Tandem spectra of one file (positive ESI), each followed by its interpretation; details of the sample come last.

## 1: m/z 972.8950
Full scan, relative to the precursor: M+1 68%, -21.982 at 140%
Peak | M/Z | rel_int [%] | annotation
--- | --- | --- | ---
1 | 673.6133 | 100 | C44H81O4+
2 | 589.5140 | 70 | 
3 | 95.0854 | 62 | C7H11+
4 | 687.6211 | 53 | 
5 | 81.0699 | 42 | C6H9+
6 | 109.1012 | 42 | C8H13+
7 | 97.1008 | 42 | C7H13+
8 | 83.0853 | 38 | C6H11+
9 | 92.0108 | 37 | 
10 | 69.0697 | 33 | C5H9+
11 | 603.5306 | 30 | 
12 | 107.0856 | 26 | C8H11+
13 | 84.1005 | 21 | 
14 | 435.7191 | 20 | 
15 | 135.1163 | 19 | C10H15+
16 | 121.1008 | 18 | C9H13+
17 | 79.0541 | 18 | C6H7+
18 | 137.1330 | 17 | C10H17+
Tentative composition C62H118NO6+. Elutes at 27.9 min. Collision energy 30.

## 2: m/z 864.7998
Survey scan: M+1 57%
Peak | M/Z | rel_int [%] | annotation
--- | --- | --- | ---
1 | 577.5167 | 100 | C37H69O4+
2 | 71.0853 | 95 | C5H11+
3 | 591.5338 | 93 | C38H71O4+
4 | 95.0854 | 88 | C7H11+
5 | 85.1008 | 67 | C6H13+
6 | 109.1008 | 62 | C8H13+
7 | 565.5117 | 59 | 
8 | 81.0697 | 53 | C6H9+
9 | 83.0853 | 53 | C6H11+
10 | 97.1008 | 50 | C7H13+
11 | 69.0697 | 49 | C5H9+
12 | 92.0084 | 38 | 
13 | 563.4951 | 27 | 
14 | 74.0959 | 23 | 
15 | 109.1375 | 23 | 
16 | 253.9894 | 23 | 
17 | 135.1176 | 22 | 
18 | 622.2984 | 22 | 
Ion formula C54H106NO6+; adduct and structure open. (p = 0.99). Elutes at 28.0 min. Collision energy 30.

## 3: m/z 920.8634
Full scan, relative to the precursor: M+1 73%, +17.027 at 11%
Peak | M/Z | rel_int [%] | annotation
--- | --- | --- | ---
1 | 95.0854 | 100 | C7H11+
2 | 621.5767 | 97 | 
3 | 633.5785 | 93 | C41H77O4+
4 | 591.5340 | 80 | C38H71O4+
5 | 88.1118 | 73 | 
6 | 81.0696 | 62 | C6H9+
7 | 109.1008 | 61 | C8H13+
8 | 71.0855 | 57 | C5H11+
9 | 97.1008 | 57 | C7H13+
10 | 647.5942 | 54 | C42H79O4+
11 | 85.1009 | 53 | C6H13+
12 | 83.0853 | 48 | C6H11+
13 | 565.5206 | 47 | 
14 | 69.0697 | 45 | C5H9+
15 | 619.5612 | 44 | 
16 | 605.5522 | 37 | 
17 | 67.0542 | 34 | C5H7+
18 | 123.1163 | 33 | C9H15+
Ion formula C58H114NO6+; adduct and structure open. (p = 0.99). Elutes at 28.0 min. Collision energy 30.

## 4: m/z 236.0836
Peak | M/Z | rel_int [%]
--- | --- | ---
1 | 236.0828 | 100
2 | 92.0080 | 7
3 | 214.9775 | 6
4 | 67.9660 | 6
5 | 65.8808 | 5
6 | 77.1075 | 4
Unknown. Elutes at 28.1 min. Collision energy 30.

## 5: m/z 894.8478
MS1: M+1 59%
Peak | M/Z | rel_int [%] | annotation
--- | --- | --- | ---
1 | 593.5474 | 100 | C38H73O4+
2 | 607.5641 | 72 | C39H75O4+
3 | 95.0852 | 57 | C7H11+
4 | 88.1120 | 51 | 
5 | 621.5795 | 50 | C40H77O4+
6 | 71.0855 | 46 | C5H11+
7 | 109.1013 | 44 | C8H13+
8 | 85.1010 | 42 | C6H13+
9 | 81.0697 | 41 | C6H9+
10 | 565.5189 | 37 | C36H69O4+
11 | 83.0852 | 33 | C6H11+
12 | 97.1012 | 32 | C7H13+
13 | 123.1168 | 21 | C9H15+
14 | 92.0088 | 16 | 
15 | 579.5351 | 15 | C37H71O4+
16 | 69.0701 | 13 | C5H9+
17 | 111.1168 | 12 | C8H15+
18 | 67.0543 | 12 | C5H7+
Ion formula C56H112NO6+; adduct and structure open. (p = 0.99). Elutes at 28.1 min. Collision energy 30.

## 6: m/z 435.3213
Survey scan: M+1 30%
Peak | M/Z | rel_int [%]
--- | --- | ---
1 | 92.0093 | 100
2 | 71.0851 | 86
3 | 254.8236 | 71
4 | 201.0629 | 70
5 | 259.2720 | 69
No annotation. Elutes at 28.3 min. Collision energy 30.

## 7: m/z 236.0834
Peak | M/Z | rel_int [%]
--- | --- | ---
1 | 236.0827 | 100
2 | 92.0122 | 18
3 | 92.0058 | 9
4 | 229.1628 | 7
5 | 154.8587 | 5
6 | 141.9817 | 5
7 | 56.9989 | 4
Not annotated. Elutes at 28.3 min. Collision energy 30.

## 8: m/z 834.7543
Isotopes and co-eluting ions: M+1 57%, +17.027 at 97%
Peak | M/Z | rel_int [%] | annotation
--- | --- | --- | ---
1 | 95.0854 | 100 | C7H11+
2 | 81.0697 | 91 | C6H9+
3 | 563.4996 | 87 | 
4 | 69.0696 | 73 | C5H9+
5 | 83.0854 | 70 | C6H11+
6 | 97.1008 | 55 | C7H13+
7 | 121.1007 | 51 | C9H13+
8 | 109.1007 | 50 | C8H13+
9 | 67.0542 | 48 | C5H7+
10 | 135.1166 | 39 | C10H15+
11 | 71.0855 | 37 | C5H11+
12 | 92.0084 | 35 | 
13 | 111.1167 | 33 | C8H15+
14 | 123.1162 | 30 | C9H15+
15 | 85.1009 | 29 | C6H13+
16 | 549.4861 | 27 | C35H65O4+
17 | 561.4852 | 24 | C36H65O4+
18 | 93.0696 | 20 | C7H9+
Ion formula C52H100NO6+; adduct and structure open. (p = 1.00). Elutes at 28.4 min. Collision energy 30.

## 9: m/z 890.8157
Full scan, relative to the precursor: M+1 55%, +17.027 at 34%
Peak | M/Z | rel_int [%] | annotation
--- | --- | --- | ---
1 | 92.0096 | 100 | 
2 | 88.1120 | 70 | 
3 | 71.0856 | 57 | C5H11+
4 | 85.1012 | 51 | C6H13+
5 | 95.0857 | 45 | C7H11+
6 | 603.5376 | 40 | 
7 | 74.0965 | 34 | 
8 | 440.6630 | 26 | 
9 | 759.7848 | 24 | 
10 | 256.8229 | 20 | 
11 | 66.9422 | 18 | 
12 | 62.9511 | 15 | 
Ion formula C56H108NO6+; adduct and structure open. Likely class: Glycerolipids. (p = 0.92). Elutes at 28.4 min. Collision energy 30.

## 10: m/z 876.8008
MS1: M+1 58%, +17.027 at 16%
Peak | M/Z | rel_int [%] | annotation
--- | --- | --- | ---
1 | 577.5189 | 100 | C37H69O4+
2 | 603.5328 | 47 | C39H71O4+
3 | 92.0096 | 33 | 
4 | 83.0854 | 26 | C6H11+
5 | 95.0854 | 26 | C7H11+
6 | 81.0697 | 19 | C6H9+
7 | 69.0697 | 19 | C5H9+
8 | 109.1011 | 18 | C8H13+
9 | 88.1119 | 17 | 
10 | 71.0853 | 16 | C5H11+
11 | 135.1164 | 15 | C10H15+
12 | 121.1008 | 14 | C9H13+
13 | 591.5346 | 11 | C38H71O4+
14 | 74.0964 | 10 | 
15 | 97.1009 | 10 | C7H13+
16 | 578.0710 | 9 | 
17 | 354.3752 | 9 | 
18 | 111.1168 | 9 | C8H15+
Ion formula C55H106NO6+; adduct and structure open. Likely class: Glycerolipids. (p = 1.00). Elutes at 28.4 min. Collision energy 30.

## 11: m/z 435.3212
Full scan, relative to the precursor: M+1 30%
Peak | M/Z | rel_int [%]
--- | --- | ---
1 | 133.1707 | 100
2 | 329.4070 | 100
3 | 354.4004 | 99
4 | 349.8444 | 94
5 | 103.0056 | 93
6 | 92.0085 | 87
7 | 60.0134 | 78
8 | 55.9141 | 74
No annotation. Elutes at 28.4 min. Collision energy 30.

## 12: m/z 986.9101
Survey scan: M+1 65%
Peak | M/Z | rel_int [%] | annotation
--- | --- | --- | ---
1 | 687.6238 | 100 | 
2 | 95.0853 | 64 | C7H11+
3 | 81.0697 | 50 | C6H9+
4 | 603.5302 | 49 | 
5 | 83.0853 | 43 | C6H11+
6 | 575.5014 | 38 | C37H67O4+
7 | 92.0089 | 38 | 
8 | 97.1008 | 38 | C7H13+
9 | 715.6529 | 37 | 
10 | 69.0697 | 31 | C5H9+
11 | 109.1011 | 26 | C8H13+
12 | 93.0697 | 17 | C7H9+
13 | 121.1008 | 16 | C9H13+
14 | 71.0854 | 15 | C5H11+
15 | 123.1163 | 15 | C9H15+
16 | 102.9704 | 13 | 
17 | 111.1167 | 12 | C8H15+
18 | 79.9421 | 10 | 
triacylglycerol; TG 60:3; C63H116O6; [M+NH4]+. Only the total of carbons and double bonds is known. Elutes at 28.4 min. Collision energy 30.

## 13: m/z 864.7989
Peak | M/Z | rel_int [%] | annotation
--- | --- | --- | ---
1 | 71.0854 | 100 | C5H11+
2 | 85.1008 | 75 | C6H13+
3 | 95.0855 | 25 | C7H11+
4 | 565.5496 | 22 | 
5 | 109.1008 | 22 | C8H13+
6 | 591.5544 | 21 | 
7 | 577.5157 | 21 | C37H69O4+
8 | 97.1009 | 20 | C7H13+
9 | 83.0853 | 19 | C6H11+
10 | 69.0697 | 16 | C5H9+
11 | 81.0696 | 15 | C6H9+
12 | 605.5465 | 11 | C39H73O4+
13 | 99.1166 | 10 | C7H15+
14 | 563.5411 | 9 | 
15 | 135.1164 | 8 | C10H15+
16 | 123.1162 | 7 | C9H15+
17 | 67.0543 | 7 | C5H7+
18 | 537.5244 | 7 | C35H69O3+
Tentative composition C54H106NO6+. Elutes at 28.4 min. Collision energy 30.

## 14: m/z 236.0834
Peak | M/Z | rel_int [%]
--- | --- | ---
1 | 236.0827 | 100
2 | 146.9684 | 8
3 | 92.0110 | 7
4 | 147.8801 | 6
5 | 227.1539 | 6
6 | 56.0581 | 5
No annotation. Elutes at 28.4 min. Collision energy 30.

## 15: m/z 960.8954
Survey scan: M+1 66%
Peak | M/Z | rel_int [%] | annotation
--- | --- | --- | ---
1 | 687.6245 | 100 | C45H83O4+
2 | 577.5186 | 91 | C37H69O4+
3 | 661.6112 | 80 | C43H81O4+
4 | 95.0853 | 72 | C7H11+
5 | 81.0697 | 69 | C6H9+
6 | 83.0853 | 48 | C6H11+
7 | 97.1008 | 47 | C7H13+
8 | 109.1007 | 45 | C8H13+
9 | 69.0697 | 45 | C5H9+
10 | 71.0856 | 33 | C5H11+
11 | 67.0542 | 31 | C5H7+
12 | 121.1013 | 26 | C9H13+
13 | 549.4857 | 24 | C35H65O4+
14 | 111.1167 | 23 | C8H15+
15 | 85.1009 | 22 | C6H13+
16 | 689.6423 | 21 | C45H85O4+
17 | 349.3451 | 20 | C24H45O+
18 | 135.1163 | 19 | C10H15+
Lipid: TG 58:2 (C61H114O6, [M+NH4]+). Elutes at 28.5 min. Collision energy 30.

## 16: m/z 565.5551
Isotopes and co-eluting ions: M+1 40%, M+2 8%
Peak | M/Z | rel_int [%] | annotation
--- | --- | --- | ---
1 | 57.0700 | 100 | C4H9+
2 | 71.0854 | 92 | C5H11+
3 | 85.1009 | 62 | C6H13+
4 | 57.0336 | 39 | C3H5O+
5 | 565.5474 | 13 | precursor
6 | 93.0368 | 9 | 
7 | 282.2780 | 7 | 
8 | 75.0262 | 6 | 
9 | 310.3102 | 6 | 
10 | 81.0697 | 6 | C6H9+
11 | 83.0856 | 5 | C6H11+
12 | 69.0698 | 5 | C5H9+
13 | 99.1167 | 4 | C7H15+
14 | 92.0102 | 4 | 
15 | 109.1013 | 4 | 
16 | 55.0545 | 3 | 
Best formula C37H72O3 as [M+H]+; not identified further. Elutes at 28.5 min. Collision energy 30.

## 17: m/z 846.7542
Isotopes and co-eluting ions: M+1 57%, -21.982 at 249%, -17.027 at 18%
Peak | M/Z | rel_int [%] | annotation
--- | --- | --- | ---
1 | 81.0696 | 100 | C6H9+
2 | 95.0854 | 87 | C7H11+
3 | 121.1008 | 86 | C9H13+
4 | 67.0542 | 81 | C5H7+
5 | 83.0853 | 75 | C6H11+
6 | 69.0697 | 72 | C5H9+
7 | 97.1011 | 67 | C7H13+
8 | 135.1164 | 49 | C10H15+
9 | 109.1007 | 47 | C8H13+
10 | 92.0121 | 47 | 
11 | 92.0070 | 41 | 
12 | 575.4909 | 36 | C36H65NO4+•
13 | 841.9280 | 30 | 
14 | 578.3934 | 29 | 
15 | 192.2181 | 29 | 
16 | 541.4043 | 28 | 
17 | 463.5185 | 28 | 
18 | 123.1161 | 27 | C9H15+
Ion formula C53H100NO6+; adduct and structure open. Likely class: Glycerolipids. (p = 0.99). Elutes at 28.5 min. Collision energy 30.

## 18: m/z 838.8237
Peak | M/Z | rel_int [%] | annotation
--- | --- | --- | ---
1 | 71.0854 | 100 | C5H11+
2 | 85.1008 | 72 | C6H13+
3 | 565.5477 | 31 | 
4 | 95.0852 | 28 | C7H11+
5 | 92.0105 | 26 | 
6 | 551.5013 | 23 | 
7 | 81.0696 | 17 | C6H9+
8 | 83.0854 | 14 | C6H11+
9 | 109.1008 | 12 | C8H13+
10 | 69.0699 | 9 | C5H9+
11 | 67.0538 | 9 | C5H7+
12 | 695.6874 | 7 | C45H91O4+
13 | 97.1008 | 7 | C7H13+
14 | 111.1158 | 7 | C8H15+
15 | 767.5101 | 7 | 
16 | 245.0344 | 7 | 
17 | 249.2015 | 6 | 
18 | 61.0736 | 5 | 
Tentative composition C53H108NO5+. Elutes at 28.5 min. Collision energy 30.

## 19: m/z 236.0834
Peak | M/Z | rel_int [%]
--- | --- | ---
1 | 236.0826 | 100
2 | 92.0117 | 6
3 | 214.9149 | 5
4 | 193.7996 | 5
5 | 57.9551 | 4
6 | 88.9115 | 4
Unknown. Elutes at 28.6 min. Collision energy 30.

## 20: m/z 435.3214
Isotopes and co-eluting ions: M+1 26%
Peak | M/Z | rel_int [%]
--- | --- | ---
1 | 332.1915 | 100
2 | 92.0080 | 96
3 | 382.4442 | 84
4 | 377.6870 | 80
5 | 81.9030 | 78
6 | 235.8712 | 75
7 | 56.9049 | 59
Unassigned. Elutes at 28.6 min. Collision energy 30.

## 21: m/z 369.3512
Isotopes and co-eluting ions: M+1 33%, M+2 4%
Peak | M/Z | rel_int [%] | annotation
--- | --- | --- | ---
1 | 369.3498 | 100 | precursor
2 | 161.1319 | 68 | C12H17+
3 | 147.1166 | 65 | C11H15+
4 | 95.0854 | 41 | C7H11+
5 | 135.1164 | 38 | C10H15+
6 | 109.1007 | 31 | C8H13+
7 | 215.1796 | 29 | C16H23+
8 | 81.0699 | 29 | C6H9+
9 | 175.1476 | 26 | C13H19+
10 | 69.0697 | 25 | C5H9+
11 | 149.1315 | 24 | C11H17+
12 | 123.1163 | 22 | C9H15+
13 | 163.1474 | 21 | C12H19+
14 | 97.1012 | 20 | C7H13+
15 | 71.0854 | 17 | C5H11+
16 | 107.0853 | 17 | C8H11+
17 | 243.2116 | 15 | 
18 | 83.0851 | 14 | C6H11+
Ion formula C27H45+; adduct and structure open. Likely class: Steroids and steroid derivatives. (p = 1.00). Elutes at 28.6 min. Collision energy 30.

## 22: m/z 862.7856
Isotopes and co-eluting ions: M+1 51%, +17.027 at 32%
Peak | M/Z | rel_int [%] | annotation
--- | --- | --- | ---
1 | 95.0854 | 100 | C7H11+
2 | 81.0696 | 93 | C6H9+
3 | 83.0854 | 69 | C6H11+
4 | 109.1007 | 62 | C8H13+
5 | 97.1008 | 56 | C7H13+
6 | 563.5002 | 56 | C36H67O4+
7 | 69.0698 | 55 | C5H9+
8 | 67.0541 | 44 | C5H7+
9 | 575.5009 | 43 | C37H67O4+
10 | 591.5335 | 37 | C38H71O4+
11 | 85.1009 | 33 | C6H13+
12 | 135.1164 | 30 | C10H15+
13 | 121.1008 | 26 | C9H13+
14 | 71.0853 | 26 | C5H11+
15 | 589.5162 | 24 | C38H69O4+
16 | 88.1119 | 23 | 
17 | 149.1321 | 23 | C11H17+
18 | 123.1168 | 20 | C9H15+
Ion formula C54H104NO6+; adduct and structure open. (p = 1.00). Elutes at 28.7 min. Collision energy 30.

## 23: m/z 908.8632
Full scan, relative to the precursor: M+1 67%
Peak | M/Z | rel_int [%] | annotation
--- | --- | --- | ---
1 | 635.5940 | 100 | C41H79O4+
2 | 607.5635 | 70 | C39H75O4+
3 | 551.5012 | 66 | C35H67O4+
4 | 71.0854 | 64 | C5H11+
5 | 95.0854 | 61 | C7H11+
6 | 85.1009 | 51 | C6H13+
7 | 109.1007 | 39 | C8H13+
8 | 81.0696 | 38 | C6H9+
9 | 579.5340 | 29 | C37H71O4+
10 | 83.0851 | 26 | C6H11+
11 | 97.1008 | 20 | C7H13+
12 | 67.0541 | 19 | C5H7+
13 | 239.2361 | 16 | C16H31O+
14 | 123.1163 | 15 | C9H15+
15 | 102.1273 | 15 | 
16 | 69.0697 | 15 | C5H9+
17 | 137.1324 | 14 | C10H17+
18 | 92.0093 | 13 | 
Ion formula C57H114NO6+; adduct and structure open. (p = 1.00). Elutes at 28.8 min. Collision energy 30.

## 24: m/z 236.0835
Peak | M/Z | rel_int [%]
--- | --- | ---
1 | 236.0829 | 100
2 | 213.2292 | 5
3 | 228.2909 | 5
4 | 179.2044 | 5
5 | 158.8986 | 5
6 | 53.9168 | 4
Unassigned. Elutes at 28.9 min. Collision energy 30.

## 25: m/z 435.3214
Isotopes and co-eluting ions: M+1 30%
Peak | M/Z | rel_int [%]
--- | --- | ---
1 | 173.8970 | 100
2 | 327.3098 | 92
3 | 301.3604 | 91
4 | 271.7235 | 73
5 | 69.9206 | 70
No annotation. Elutes at 28.9 min. Collision energy 30.

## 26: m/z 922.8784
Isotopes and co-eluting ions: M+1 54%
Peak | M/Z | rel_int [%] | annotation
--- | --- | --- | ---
1 | 92.0101 | 100 | 
2 | 88.1120 | 68 | 
3 | 95.0855 | 53 | C7H11+
4 | 85.1012 | 53 | C6H13+
5 | 635.5906 | 51 | 
6 | 102.1274 | 51 | 
7 | 565.5138 | 50 | 
8 | 649.6147 | 46 | 
9 | 109.1012 | 42 | C8H13+
10 | 81.0696 | 33 | C6H9+
11 | 71.0851 | 31 | C5H11+
12 | 712.7753 | 26 | 
13 | 83.0853 | 25 | C6H11+
14 | 239.7509 | 23 | 
15 | 465.5494 | 23 | 
16 | 337.3437 | 23 | 
17 | 297.1795 | 22 | 
18 | 297.6952 | 22 | 
Ion formula C58H116NO6+; adduct and structure open. (p = 0.92). Elutes at 29.0 min. Collision energy 30.

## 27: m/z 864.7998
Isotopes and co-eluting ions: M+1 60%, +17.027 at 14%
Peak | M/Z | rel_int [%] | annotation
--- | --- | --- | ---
1 | 577.5167 | 100 | C37H69O4+
2 | 565.5171 | 80 | C36H69O4+
3 | 591.5350 | 80 | C38H71O4+
4 | 95.0855 | 32 | C7H11+
5 | 81.0696 | 25 | C6H9+
6 | 97.1012 | 21 | C7H13+
7 | 109.1016 | 21 | C8H13+
8 | 69.0701 | 19 | C5H9+
9 | 563.5025 | 17 | C36H67O4+
10 | 88.1120 | 16 | 
11 | 85.1012 | 15 | C6H13+
12 | 83.0856 | 14 | C6H11+
13 | 71.0854 | 14 | C5H11+
14 | 593.5402 | 12 | 
15 | 579.5345 | 11 | C37H71O4+
16 | 111.1172 | 9 | C8H15+
17 | 67.0545 | 9 | C5H7+
18 | 564.5073 | 9 | 
Ion formula C54H106NO6+; adduct and structure open. Likely class: Glycerolipids. (p = 1.00). Elutes at 29.1 min. Collision energy 30.

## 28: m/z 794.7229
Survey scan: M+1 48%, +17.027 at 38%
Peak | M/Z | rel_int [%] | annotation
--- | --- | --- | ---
1 | 92.0079 | 100 | 
2 | 549.4847 | 75 | C35H65O4+
3 | 71.0854 | 57 | C5H11+
4 | 521.4525 | 51 | 
5 | 95.0851 | 49 | C7H11+
6 | 523.4741 | 47 | 
7 | 696.2527 | 43 | 
8 | 483.4775 | 42 | C31H63O3+
9 | 85.1011 | 42 | C6H13+
10 | 724.4131 | 39 | 
11 | 559.4194 | 37 | 
12 | 403.0576 | 36 | 
13 | 333.9036 | 33 | 
14 | 93.9858 | 33 | 
15 | 123.1167 | 31 | C9H15+
16 | 355.0075 | 31 | 
17 | 81.0697 | 30 | C6H9+
18 | 103.0403 | 29 | 
[M+NH4]+ of TG 46:1, C49H92O6 (rule-based lipid annotation). Sum composition; the individual chains are not resolved. Elutes at 29.4 min. Collision energy 30.

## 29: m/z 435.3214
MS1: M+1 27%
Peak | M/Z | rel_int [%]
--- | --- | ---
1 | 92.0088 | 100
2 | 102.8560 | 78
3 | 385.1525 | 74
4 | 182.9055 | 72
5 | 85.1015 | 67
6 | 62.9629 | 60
Unassigned. Elutes at 29.4 min. Collision energy 30.

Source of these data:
Organism: Mus musculus
Instrument: Thermo Q Exactive Orbitrap
Material: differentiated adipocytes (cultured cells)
Treatment: branched-chain fatty acid mix (iso-FA 16:0, iso-FA 17:0, anteiso-FA 17:0)
Time: 96 h
Genotype: wild type
Dose: 100 uM
Strain: 3T3-L1
Project: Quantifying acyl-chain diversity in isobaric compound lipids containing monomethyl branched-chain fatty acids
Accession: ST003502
